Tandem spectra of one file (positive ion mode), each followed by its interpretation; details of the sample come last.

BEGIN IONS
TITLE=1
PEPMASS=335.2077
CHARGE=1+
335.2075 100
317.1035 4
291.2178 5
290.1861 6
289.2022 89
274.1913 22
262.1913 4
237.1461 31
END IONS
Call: Unknown. Retention 3.2 min.

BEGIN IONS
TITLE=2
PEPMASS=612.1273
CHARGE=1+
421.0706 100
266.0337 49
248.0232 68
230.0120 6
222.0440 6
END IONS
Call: No annotation. Retention 3.4 min.

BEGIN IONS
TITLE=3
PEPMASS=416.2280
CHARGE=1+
416.2278 45 precursor
381.1909 100 C20H29O7+ (loss of H2O + NH3)
372.1920 29
370.1764 27
363.1802 60 C20H27O6+ (loss of 2 H2O + NH3)
345.1696 64 C20H25O5+ (loss of H9NO3)
326.1862 45
317.1748 75 C19H25O4+ (loss of CH9NO4)
289.1799 36 C18H25O3+
271.1692 34 C18H23O2+
216.1232 35 C10H18NO4+
202.1075 64 C9H16NO4+
86.0970 43
84.0814 80
END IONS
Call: Composition C20H34NO8+; not identified further. Estimated probability 0.99. Retention 3.6 min.

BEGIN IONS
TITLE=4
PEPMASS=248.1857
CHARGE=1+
213.1483 6 C12H21O3+ (loss of H2O + NH3)
195.1379 19 C12H19O2+ (loss of 2 H2O + NH3)
177.1273 13 C12H17O+ (loss of H9NO3)
149.1325 6 C11H17+ (loss of CH9NO4)
135.1169 100 C10H15+
133.1013 8 C10H13+
END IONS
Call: Composition C12H26NO4+; not identified further. Estimated probability 0.99. Retention 3.7 min.

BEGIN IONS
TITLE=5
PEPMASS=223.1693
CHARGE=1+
223.1691 36 precursor
205.1587 15 C14H21O+ (loss of H2O)
187.1481 9 C14H19+ (loss of 2 H2O)
177.1636 7 C13H21+ (loss of CH2O2)
163.1481 35 C12H19+ (loss of C2H4O2)
161.1325 5 C12H17+ (loss of C2H6O2)
123.1170 33 C9H15+
121.1014 12 C9H13+
109.1015 39 C8H13+
107.0859 40 C8H11+
99.0809 4 C6H11O+
95.0860 100 C7H11+
93.0704 9 C7H9+
81.0705 50 C6H9+
END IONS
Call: Composition C14H23O2+; not identified further. Estimated probability 1.00. Retention 3.6 min.

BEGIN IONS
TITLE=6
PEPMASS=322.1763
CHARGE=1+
217.1337 7 C13H17N2O+
166.0863 39 C9H12NO2+
157.0972 21 C7H13N2O2+
129.1024 100 C6H13N2O+
120.0811 38 C8H10N+
END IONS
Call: Likely formula C16H23N3O4 ([M+H]+, ion C16H24N3O4+). Estimated probability 1.00. Retention 3.5 min.

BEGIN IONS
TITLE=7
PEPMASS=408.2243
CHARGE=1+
293.1611 28 C14H21N4O3+
233.0918 4 C12H13N2O3+
229.1547 6 C11H21N2O3+
199.1808 6 C11H23N2O+
180.0770 100 C8H10N3O2+
152.0820 53 C7H10N3O+
120.0814 5 C8H10N+
116.0710 16 C5H10NO2+
110.0717 30 C5H8N3+
86.0970 21 C5H12N+
84.0814 13 C5H10N+
END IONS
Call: Likely formula C19H29N5O5 ([M+H]+, ion C19H30N5O5+). Estimated probability 0.99. Retention 3.5 min.
Ranked candidates for C19H29N5O5 [M+H]+: CC(=O)NC(Cc1cnc[nH]1)C(=O)NC(CC(C)C)C(=O)N1CCCC1C(=O)O (in silico) 13% | CCC(C)C(NC(=O)C(Cc1cnc[nH]1)NC(C)=O)C(=O)N1CCCC1C(=O)O (in silico) 6% | none of these 81%

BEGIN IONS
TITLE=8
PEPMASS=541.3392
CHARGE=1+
541.3387 100 precursor
377.2547 11 C20H33N4O3+
362.2435 6 C20H32N3O3+
319.2015 7 C18H27N2O3+
248.1280 17 C14H18NO3+
247.1441 5 C14H19N2O2+
206.1176 4 C12H16NO2+
191.0703 65 C11H11O3+
155.1179 4 C8H15N2O+
151.0754 6 C9H11O2+
129.1388 17 C7H17N2+
112.1124 22 C7H14N+
98.0969 5 C6H12N+
84.0813 5 C5H10N+
END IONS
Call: Likely formula C30H44N4O5 ([M+H]+, ion C30H45N4O5+). Estimated probability 0.90. Retention 3.5 min.

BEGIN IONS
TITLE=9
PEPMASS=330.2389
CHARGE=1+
270.1697 4 C14H24NO4+ (loss of C2H8N2)
231.1704 10 C11H23N2O3+ (loss of C5H9NO)
199.1441 45 C10H19N2O2+
171.1492 100 C9H19N2O+
132.1020 4 C6H14NO2+
86.0970 8 C5H12N+
END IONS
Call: Likely formula C16H31N3O4 ([M+H]+, ion C16H32N3O4+). Estimated probability 1.00. Retention 3.5 min.
Ranked candidates for C16H31N3O4 [M+H]+: Val-Val-Ile, CCC(C)C(NC(=O)C(NC(=O)C(N)C(C)C)C(C)C)C(=O)O 25% | Val-Val-Leu, CC(C)CC(NC(=O)C(NC(=O)C(N)C(C)C)C(C)C)C(=O)O 16% | none of these 59%

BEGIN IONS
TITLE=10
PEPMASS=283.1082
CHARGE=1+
188.0707 100 C11H10NO2+ (loss of C5H5NO)
146.0601 56 C9H8NO+
144.0809 10 C10H10N+
118.0654 6 C8H8N+
96.0449 9 C5H6NO+
END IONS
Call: Composition C16H15N2O3+; not identified further. Estimated probability 0.94. Retention 3.2 min.
Ranked candidates for C16H15N2O3 [M]+: O=C(O)C(Cc1c[nH]c2ccccc12)[n+]1cccc(O)c1 (in silico) 23% | none of these 77%

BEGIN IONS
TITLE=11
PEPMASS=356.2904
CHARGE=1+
356.2903 63 precursor
339.2645 40 C19H35N2O3+ (loss of NH3)
285.2171 18 C15H29N2O3+ (loss of C4H9N)
268.1907 100 C15H26NO3+ (loss of C4H12N2)
229.1431 8
225.1234 11
197.1649 8 C11H21N2O+
144.0809 10 C10H10N+
131.1181 7 C6H15N2O+
116.0710 12 C5H10NO2+
114.0915 7 C6H12NO+
114.0554 25 C5H8NO2+
86.0971 33 C5H12N+
84.0814 10 C5H10N+
END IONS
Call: Best ion formula, uncertain: C19H38N3O3+. Estimated probability 0.88. Retention 3.4 min.

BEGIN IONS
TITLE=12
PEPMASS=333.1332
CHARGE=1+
297.1122 100 C18H17O4+ (loss of 2 H2O)
279.1016 67 C18H15O3+ (loss of 3 H2O)
255.1015 10 C16H15O3+ (loss of C2H6O3)
251.1064 9 C17H15O2+ (loss of CH6O4)
205.0859 23 C12H13O3+
187.0755 40 C12H11O2+
179.0703 9 C10H11O3+
174.1284 24
173.1285 8
161.0598 12 C10H9O2+
149.0598 99 C9H9O2+
145.0649 23 C10H9O+
123.0443 46 C7H7O2+
86.0970 9
END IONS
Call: Composition C18H21O6+; not identified further. Estimated probability 1.00. Retention 3.8 min.

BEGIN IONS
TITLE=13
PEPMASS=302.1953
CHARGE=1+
302.1965 100 precursor
284.2213 5
284.1857 15 C15H26NO4+ (loss of H2O)
266.1751 11 C15H24NO3+ (loss of 2 H2O)
248.1646 4 C15H22NO2+ (loss of 3 H2O)
216.1596 5 C11H22NO3+ (loss of C4H6O2)
198.1489 8 C11H20NO2+
180.1383 5 C11H18NO+
163.1118 22 C11H15O+
135.1170 5 C10H15+
112.0761 5 C6H10NO+
98.0605 5 C5H8NO+
87.0446 11 C4H7O2+
86.0606 14 C4H8NO+
END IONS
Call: Likely formula C15H27NO5 ([M+H]+, ion C15H28NO5+). Estimated probability 0.91. Retention 3.4 min.

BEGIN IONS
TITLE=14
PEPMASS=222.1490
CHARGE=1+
222.1488 40 precursor
204.1383 16 C13H18NO+ (loss of H2O)
148.0757 100 C9H10NO+ (loss of C4H10O)
134.0602 7 C8H8NO+ (loss of C5H12O)
END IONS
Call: Composition C13H20NO2+; not identified further. Estimated probability 0.99. Retention 3.7 min.

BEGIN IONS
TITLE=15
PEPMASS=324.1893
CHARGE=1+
324.1887 100 precursor
306.1718 4
238.1413 4 C11H21NNaO3+ (loss of C3H6N2O)
237.1599 8 C13H21N2O2+ (loss of CH6NNaO2)
211.1055 50 C8H16N2NaO3+
154.0839 10 C6H13NNaO2+
98.0218 3 C2H5NNaO2+
86.0970 2 C5H12N+
84.0814 2 C5H10N+
END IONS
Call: Likely formula C14H27N3O4 ([M+Na]+, ion C14H27N3NaO4+). Estimated probability 0.97. Retention 3.7 min.

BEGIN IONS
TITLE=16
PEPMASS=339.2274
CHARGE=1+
339.2280 100 precursor
321.2175 19 C18H29N2O3+ (loss of H2O)
321.1410 14
276.1958 83 C17H26NO2+ (loss of CH5NO2)
275.2121 12 C17H27N2O+ (loss of CH2O2 + H2O)
275.1029 7
258.1853 13 C17H24NO+ (loss of CH7NO3)
226.0682 21
210.1489 10 C12H20NO2+
208.0578 13
130.0865 14 C6H12NO2+
116.0709 8 C5H10NO2+
86.0970 13 C5H12N+
84.0814 37 C5H10N+
END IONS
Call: Best ion formula, uncertain: C18H31N2O4+. Estimated probability 0.72. Retention 3.5 min.

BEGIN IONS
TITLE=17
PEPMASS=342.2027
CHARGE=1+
342.2019 28 precursor
255.1702 75 C13H23N2O3+ (loss of C3H5NO2)
227.1389 66 C11H19N2O3+
199.1441 100 C10H19N2O2+
173.0921 23 C7H13N2O3+
169.1335 7 C9H17N2O+
142.1227 29 C8H16NO+
140.1069 4 C8H14NO+
116.0709 62 C5H10NO2+
114.1280 4 C7H16N+
112.1124 23 C7H14N+
END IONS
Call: Likely formula C16H27N3O5 ([M+H]+, ion C16H28N3O5+). Estimated probability 0.77. Retention 3.5 min.

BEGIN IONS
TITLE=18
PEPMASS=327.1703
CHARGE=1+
327.1707 100 precursor
310.1461 2
309.1798 1
286.0814 5
198.1280 1 C14H16N+
196.0607 2
179.1181 4 C10H15N2O+
178.1101 5 C10H14N2O+•
163.0992 12 C10H13NO+•
162.0914 23 C10H12NO+
150.0914 11 C9H12NO+
116.0710 1 C5H10NO2+
86.0970 2 C5H12N+
84.0814 4 C5H10N+
END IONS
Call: Formula C19H22N2O3 ([M+H]+), rings plus double bonds: 10. No structure assigned. Retention 3.7 min.

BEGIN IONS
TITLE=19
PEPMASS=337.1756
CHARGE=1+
337.1749 8 precursor
291.1701 4 C16H23N2O3+ (loss of CH2O2)
178.0863 100 C10H12NO2+
144.1020 13 C7H14NO2+
132.0809 27 C9H10N+
END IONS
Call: Likely formula C17H24N2O5 ([M+H]+, ion C17H25N2O5+). Estimated probability 0.98. Retention 3.6 min.
Ranked candidates for C17H24N2O5 [M+H]+: CC(C)CC(NC(=O)C(Cc1ccccc1)NCC(=O)O)C(=O)O 49% | CC(C)CC(NC(=O)CNC(Cc1ccccc1)C(=O)O)C(=O)O (in silico) 5% | none of these 46%

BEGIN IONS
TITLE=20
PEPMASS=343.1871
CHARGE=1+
325.1764 6 C16H25N2O5+ (loss of H2O)
233.1496 8 C10H21N2O4+
116.0710 4
113.0713 9
111.0444 100 C6H7O2+
86.0970 6
83.0498 23 C5H7O+
END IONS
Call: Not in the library, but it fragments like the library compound (CC(C)C(NC(=O)CNCc1ccc(CO)o1)C(=O)O) offset by +58.0419 = +C3H6O. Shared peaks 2, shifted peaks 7. Ion C16H27N2O6+, neutral C16H26N2O6. The link is tentative. Retention 3.4 min.

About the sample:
Organism or sample type: Mus musculus
Mass spectrometer: Q Exactive
Study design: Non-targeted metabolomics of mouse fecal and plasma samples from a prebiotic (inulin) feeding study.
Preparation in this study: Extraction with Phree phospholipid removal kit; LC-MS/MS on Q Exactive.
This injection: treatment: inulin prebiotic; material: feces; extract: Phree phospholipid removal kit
Project: Plasma and Fecal Samples
